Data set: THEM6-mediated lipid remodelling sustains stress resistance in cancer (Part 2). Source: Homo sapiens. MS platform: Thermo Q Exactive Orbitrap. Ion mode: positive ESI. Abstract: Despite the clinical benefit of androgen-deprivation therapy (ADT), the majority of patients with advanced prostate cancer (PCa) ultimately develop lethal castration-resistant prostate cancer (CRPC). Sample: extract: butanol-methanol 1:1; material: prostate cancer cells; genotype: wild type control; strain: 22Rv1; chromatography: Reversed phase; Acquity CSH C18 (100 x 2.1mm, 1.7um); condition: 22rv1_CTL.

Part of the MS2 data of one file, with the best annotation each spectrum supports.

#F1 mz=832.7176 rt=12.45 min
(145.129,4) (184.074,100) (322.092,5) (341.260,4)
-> ether phosphatidylcholine; PC O-40:0; C48H98NO7P; [M+H]+.
Fragment ions: 184.074 = C5H15NO4P+

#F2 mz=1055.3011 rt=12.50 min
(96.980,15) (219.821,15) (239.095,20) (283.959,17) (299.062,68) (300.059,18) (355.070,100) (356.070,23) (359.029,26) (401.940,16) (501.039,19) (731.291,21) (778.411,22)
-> Unknown.

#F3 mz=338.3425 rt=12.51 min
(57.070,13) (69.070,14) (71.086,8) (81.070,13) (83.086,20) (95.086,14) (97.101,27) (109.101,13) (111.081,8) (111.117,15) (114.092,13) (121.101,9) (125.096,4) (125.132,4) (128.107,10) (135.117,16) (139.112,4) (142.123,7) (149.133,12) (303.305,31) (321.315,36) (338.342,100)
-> C22H43NO, seen as [M+H]+: FA 22:1 amide.
Fragment ions: 57.070 = C4H9+ | 69.070 = C5H9+ | 71.086 = C5H11+ | 81.070 = C6H9+ | 83.086 = C6H11+ | 95.086 = C7H11+ | 97.101 = C7H13+ | 109.101 = C8H13+ | 111.081 = C7H11O+ | 111.117 = C8H15+ | 114.092 = C6H12NO+ | 121.101 = C9H13+ | 125.096 = C8H13O+ | 125.132 = C9H17+ | 128.107 = C7H14NO+ | 135.117 = C10H15+ | 139.112 = C9H15O+ | 142.123 = C8H16NO+ | 149.133 = C11H17+ | 303.305 = C22H39+ (loss of H2O + NH3) | 321.315 = C22H41O+ (loss of NH3) | 338.342 = C22H44NO+ (precursor)

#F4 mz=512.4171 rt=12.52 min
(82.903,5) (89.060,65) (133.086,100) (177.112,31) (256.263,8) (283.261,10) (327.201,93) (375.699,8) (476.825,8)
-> Ion C26H58NO8+, likely [M+NH4]+ of C26H54O8; structure open. Class: Organooxygen compounds.
Structure candidates for C26H54O8 [M+NH4]+, most likely first: Dodecylheptaglycol, CCCCCCCCCCCCOCCOCCOCCOCCOCCOCCOCCO: 0.30 | CCCCCCCCCCC(C)OCCOCCOCCOCCOCCOCCOCCO (in silico): 0.05 | none of these: 0.65
Fragment ions: 89.060 = C4H9O2+ | 133.086 = C6H13O3+ | 177.112 = C8H17O4+ | 256.263 = C16H34NO+ | 327.201 = C14H31O8+

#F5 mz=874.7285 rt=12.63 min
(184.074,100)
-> phosphatidylcholine; PC 42:0; C50H100NO8P; [M+H]+. Sum composition; the individual chains are not resolved.
Fragment ions: 184.074 = C5H15NO4P+

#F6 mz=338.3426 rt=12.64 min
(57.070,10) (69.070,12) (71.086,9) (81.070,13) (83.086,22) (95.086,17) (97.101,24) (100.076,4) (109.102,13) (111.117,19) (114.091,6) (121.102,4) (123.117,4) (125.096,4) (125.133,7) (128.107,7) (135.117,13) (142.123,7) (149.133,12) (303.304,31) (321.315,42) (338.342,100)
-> FA 22:1 amide, C22H43NO, [M+H]+ (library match). The chain is known only by its carbons and double bonds.
Fragment ions: 57.070 = C4H9+ | 69.070 = C5H9+ | 71.086 = C5H11+ | 81.070 = C6H9+ | 83.086 = C6H11+ | 95.086 = C7H11+ | 97.101 = C7H13+ | 100.076 = C5H10NO+ | 109.102 = C8H13+ | 111.117 = C8H15+ | 114.091 = C6H12NO+ | 121.102 = C9H13+ | 123.117 = C9H15+ | 125.096 = C8H13O+ | 125.133 = C9H17+ | 128.107 = C7H14NO+ | 135.117 = C10H15+ | 142.123 = C8H16NO+ | 149.133 = C11H17+ | 303.304 = C22H39+ (loss of H2O + NH3) | 321.315 = C22H41O+ (loss of NH3) | 338.342 = C22H44NO+ (precursor)

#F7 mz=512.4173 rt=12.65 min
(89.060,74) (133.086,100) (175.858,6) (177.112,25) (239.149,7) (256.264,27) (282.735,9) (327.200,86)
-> The ion is C26H58NO8+.
Fragment ions: 89.060 = C4H9O2+ | 133.086 = C6H13O3+ | 177.112 = C8H17O4+ | 239.149 = C10H23O6+ | 256.264 = C16H34NO+

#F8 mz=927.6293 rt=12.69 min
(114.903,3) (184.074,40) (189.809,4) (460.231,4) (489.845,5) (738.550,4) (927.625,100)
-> No annotation.

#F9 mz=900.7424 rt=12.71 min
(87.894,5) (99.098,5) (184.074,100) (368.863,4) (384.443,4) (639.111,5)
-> [M+H]+ of PC 44:1, C52H102NO8P (rule-based lipid annotation).
Fragment ions: 184.074 = C5H15NO4P+

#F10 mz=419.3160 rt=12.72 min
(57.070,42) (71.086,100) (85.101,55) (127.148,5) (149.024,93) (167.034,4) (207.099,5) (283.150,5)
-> Precursor ion composition C26H43O4+; no structure assigned.
Fragment ions: 57.070 = C4H9+ | 71.086 = C5H11+ | 85.101 = C6H13+ | 127.148 = C9H19+ | 149.024 = C8H5O3+ | 167.034 = C8H7O4+

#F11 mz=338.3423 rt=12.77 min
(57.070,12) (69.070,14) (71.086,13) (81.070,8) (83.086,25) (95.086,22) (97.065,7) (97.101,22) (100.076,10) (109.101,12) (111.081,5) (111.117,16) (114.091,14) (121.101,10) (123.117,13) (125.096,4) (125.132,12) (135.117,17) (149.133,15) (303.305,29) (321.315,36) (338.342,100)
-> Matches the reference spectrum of FA 22:1 amide: C22H43NO, ion [M+H]+.
Fragment ions: 57.070 = C4H9+ | 69.070 = C5H9+ | 71.086 = C5H11+ | 81.070 = C6H9+ | 83.086 = C6H11+ | 95.086 = C7H11+ | 97.065 = C6H9O+ | 97.101 = C7H13+ | 100.076 = C5H10NO+ | 109.101 = C8H13+ | 111.081 = C7H11O+ | 111.117 = C8H15+ | 114.091 = C6H12NO+ | 121.101 = C9H13+ | 123.117 = C9H15+ | 125.096 = C8H13O+ | 125.132 = C9H17+ | 135.117 = C10H15+ | 149.133 = C11H17+ | 303.305 = C22H39+ (loss of H2O + NH3) | 321.315 = C22H41O+ (loss of NH3) | 338.342 = C22H44NO+ (precursor)

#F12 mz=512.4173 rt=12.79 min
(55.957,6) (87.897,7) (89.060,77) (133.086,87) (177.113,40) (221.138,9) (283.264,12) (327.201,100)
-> Ion C26H58NO8+, likely [M+NH4]+ of C26H54O8; structure open. Class: Organooxygen compounds.
Structure candidates for C26H54O8 [M+NH4]+, most likely first: Dodecylheptaglycol, CCCCCCCCCCCCOCCOCCOCCOCCOCCOCCOCCO: 0.30 | CCCCCCCCCCC(C)OCCOCCOCCOCCOCCOCCOCCO (in silico): 0.05 | none of these: 0.65
Fragment ions: 89.060 = C4H9O2+ | 133.086 = C6H13O3+ | 177.113 = C8H17O4+ | 221.138 = C10H21O5+ | 327.201 = C14H31O8+

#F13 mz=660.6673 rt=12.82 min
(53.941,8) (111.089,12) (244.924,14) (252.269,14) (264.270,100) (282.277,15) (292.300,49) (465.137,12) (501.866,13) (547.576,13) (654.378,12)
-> Level 3: Cer 44:1;O2 | C44H87NO3 | [M+H-H2O]+. Sum composition; the individual chains are not resolved.
Fragment ions: 252.269 = C17H34N+ | 264.270 = C18H34N+ | 292.300 = C20H38N+

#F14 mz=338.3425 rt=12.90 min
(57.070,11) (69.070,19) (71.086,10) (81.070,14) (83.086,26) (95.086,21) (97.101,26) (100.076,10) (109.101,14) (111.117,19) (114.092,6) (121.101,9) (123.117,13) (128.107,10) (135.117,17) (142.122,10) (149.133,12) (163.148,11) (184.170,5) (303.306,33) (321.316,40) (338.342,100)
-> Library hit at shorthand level: FA 22:1 amide | C22H43NO | [M+H]+. Class: fatty acid amide.
Fragment ions: 57.070 = C4H9+ | 69.070 = C5H9+ | 71.086 = C5H11+ | 81.070 = C6H9+ | 83.086 = C6H11+ | 95.086 = C7H11+ | 97.101 = C7H13+ | 100.076 = C5H10NO+ | 109.101 = C8H13+ | 111.117 = C8H15+ | 114.092 = C6H12NO+ | 121.101 = C9H13+ | 123.117 = C9H15+ | 128.107 = C7H14NO+ | 135.117 = C10H15+ | 142.122 = C8H16NO+ | 149.133 = C11H17+ | 163.148 = C12H19+ | 184.170 = C11H22NO+ | 303.306 = C22H39+ (loss of H2O + NH3) | 321.316 = C22H41O+ (loss of NH3) | 338.342 = C22H44NO+ (precursor)

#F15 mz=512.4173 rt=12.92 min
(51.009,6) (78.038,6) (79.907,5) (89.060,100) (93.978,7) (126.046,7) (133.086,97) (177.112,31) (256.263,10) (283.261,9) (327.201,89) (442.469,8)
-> Ion C26H58NO8+, likely [M+NH4]+ of C26H54O8; structure open. Class: Organooxygen compounds.
Structure candidates for C26H54O8 [M+NH4]+, most likely first: Dodecylheptaglycol, CCCCCCCCCCCCOCCOCCOCCOCCOCCOCCOCCO: 0.30 | CCCCCCCCCCC(C)OCCOCCOCCOCCOCCOCCOCCO (in silico): 0.05 | none of these: 0.65
Fragment ions: 89.060 = C4H9O2+ | 133.086 = C6H13O3+ | 177.112 = C8H17O4+ | 256.263 = C16H34NO+ | 327.201 = C14H31O8+

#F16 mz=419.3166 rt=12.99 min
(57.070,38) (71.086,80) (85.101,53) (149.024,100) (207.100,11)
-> C26H43O4+ fits the precursor and fragments; [M+H]+ of C26H42O4. Structure not assigned.
Fragment ions: 57.070 = C4H9+ | 71.086 = C5H11+ | 85.101 = C6H13+ | 149.024 = C8H5O3+

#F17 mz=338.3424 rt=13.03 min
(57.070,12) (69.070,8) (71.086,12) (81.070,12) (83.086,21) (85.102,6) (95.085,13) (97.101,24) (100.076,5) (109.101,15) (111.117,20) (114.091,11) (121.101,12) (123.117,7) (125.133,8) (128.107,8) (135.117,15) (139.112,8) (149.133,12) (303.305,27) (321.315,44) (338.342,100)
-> [M+H]+ of FA 22:1 amide, C22H43NO; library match, given at the level the spectrum supports. (fatty acid amide).
Fragment ions: 57.070 = C4H9+ | 69.070 = C5H9+ | 71.086 = C5H11+ | 81.070 = C6H9+ | 83.086 = C6H11+ | 85.102 = C6H13+ | 95.085 = C7H11+ | 97.101 = C7H13+ | 100.076 = C5H10NO+ | 109.101 = C8H13+ | 111.117 = C8H15+ | 114.091 = C6H12NO+ | 121.101 = C9H13+ | 123.117 = C9H15+ | 125.133 = C9H17+ | 128.107 = C7H14NO+ | 135.117 = C10H15+ | 139.112 = C9H15O+ | 149.133 = C11H17+ | 303.305 = C22H39+ (loss of H2O + NH3) | 321.315 = C22H41O+ (loss of NH3) | 338.342 = C22H44NO+ (precursor)

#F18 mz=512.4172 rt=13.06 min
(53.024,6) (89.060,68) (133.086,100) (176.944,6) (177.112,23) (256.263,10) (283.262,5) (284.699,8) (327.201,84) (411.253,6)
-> Ion C26H58NO8+, likely [M+NH4]+ of C26H54O8; structure open.
Structure candidates for C26H54O8 [M+NH4]+, most likely first: Dodecylheptaglycol, CCCCCCCCCCCCOCCOCCOCCOCCOCCOCCOCCO: 0.30 | CCCCCCCCCCC(C)OCCOCCOCCOCCOCCOCCOCCO (in silico): 0.05 | none of these: 0.65
Fragment ions: 89.060 = C4H9O2+ | 133.086 = C6H13O3+ | 177.112 = C8H17O4+ | 256.263 = C16H34NO+ | 327.201 = C14H31O8+

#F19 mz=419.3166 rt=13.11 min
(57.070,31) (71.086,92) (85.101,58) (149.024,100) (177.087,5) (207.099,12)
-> Formula C26H42O4 ([M+H]+), rings plus double bonds: 6. No structure assigned.
Fragment ions: 57.070 = C4H9+ | 71.086 = C5H11+ | 85.101 = C6H13+ | 149.024 = C8H5O3+

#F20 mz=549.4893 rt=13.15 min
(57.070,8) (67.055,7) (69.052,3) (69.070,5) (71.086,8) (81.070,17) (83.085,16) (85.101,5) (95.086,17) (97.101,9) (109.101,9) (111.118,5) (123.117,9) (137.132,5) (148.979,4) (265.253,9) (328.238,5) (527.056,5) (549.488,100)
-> Ion C35H65O4+, likely [M+H-H2O]+ of C35H66O5; structure open. Class: Glycerolipids.
Fragment ions: 57.070 = C4H9+ | 67.055 = C5H7+ | 69.070 = C5H9+ | 71.086 = C5H11+ | 81.070 = C6H9+ | 83.085 = C6H11+ | 85.101 = C6H13+ | 95.086 = C7H11+ | 97.101 = C7H13+ | 109.101 = C8H13+ | 111.118 = C8H15+ | 123.117 = C9H15+ | 137.132 = C10H17+ | 265.253 = C18H33O+ | 549.488 = C35H65O4+ (precursor)

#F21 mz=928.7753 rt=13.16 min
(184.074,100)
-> Fragments are those of a phosphatidylcholine. Mass fits PC 46:1, C54H106NO8P, as [M+H]+.
Fragment ions: 184.074 = C5H15NO4P+

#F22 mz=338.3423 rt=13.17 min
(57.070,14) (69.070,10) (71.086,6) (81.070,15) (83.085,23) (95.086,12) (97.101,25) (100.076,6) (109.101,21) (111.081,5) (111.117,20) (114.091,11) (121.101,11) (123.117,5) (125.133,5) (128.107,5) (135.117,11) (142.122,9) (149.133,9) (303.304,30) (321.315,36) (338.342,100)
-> FA 22:1 amide, C22H43NO, [M+H]+ (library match).
Fragment ions: 57.070 = C4H9+ | 69.070 = C5H9+ | 71.086 = C5H11+ | 81.070 = C6H9+ | 83.085 = C6H11+ | 95.086 = C7H11+ | 97.101 = C7H13+ | 100.076 = C5H10NO+ | 109.101 = C8H13+ | 111.081 = C7H11O+ | 111.117 = C8H15+ | 114.091 = C6H12NO+ | 121.101 = C9H13+ | 123.117 = C9H15+ | 125.133 = C9H17+ | 128.107 = C7H14NO+ | 135.117 = C10H15+ | 142.122 = C8H16NO+ | 149.133 = C11H17+ | 303.304 = C22H39+ (loss of H2O + NH3) | 321.315 = C22H41O+ (loss of NH3) | 338.342 = C22H44NO+ (precursor)

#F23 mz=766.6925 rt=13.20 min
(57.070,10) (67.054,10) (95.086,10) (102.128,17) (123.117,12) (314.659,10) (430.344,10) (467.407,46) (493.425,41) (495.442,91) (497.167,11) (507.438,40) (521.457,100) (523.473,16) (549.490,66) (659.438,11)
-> The ion is C47H92NO6+. Class: Glycerolipids.
Fragment ions: 57.070 = C4H9+ | 67.054 = C5H7+ | 95.086 = C7H11+ | 123.117 = C9H15+ | 493.425 = C31H57O4+ | 495.442 = C31H59O4+ | 521.457 = C33H61O4+ | 523.473 = C33H63O4+ | 549.490 = C35H65O4+

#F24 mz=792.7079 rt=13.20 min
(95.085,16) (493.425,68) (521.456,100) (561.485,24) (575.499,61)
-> Ion C49H94NO6+, likely [M+NH4]+ of C49H90O6; structure open.
Fragment ions: 95.085 = C7H11+ | 493.425 = C31H57O4+ | 521.456 = C33H61O4+

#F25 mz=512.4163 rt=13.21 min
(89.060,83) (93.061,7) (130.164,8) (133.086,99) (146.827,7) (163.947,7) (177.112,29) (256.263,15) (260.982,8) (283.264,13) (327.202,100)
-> Ion C26H58NO8+, likely [M+NH4]+ of C26H54O8; structure open.
Structure candidates for C26H54O8 [M+NH4]+, most likely first: Dodecylheptaglycol, CCCCCCCCCCCCOCCOCCOCCOCCOCCOCCOCCO: 0.30 | CCCCCCCCCCC(C)OCCOCCOCCOCCOCCOCCOCCO (in silico): 0.05 | none of these: 0.65
Fragment ions: 89.060 = C4H9O2+ | 133.086 = C6H13O3+ | 177.112 = C8H17O4+ | 256.263 = C16H34NO+ | 327.202 = C14H31O8+
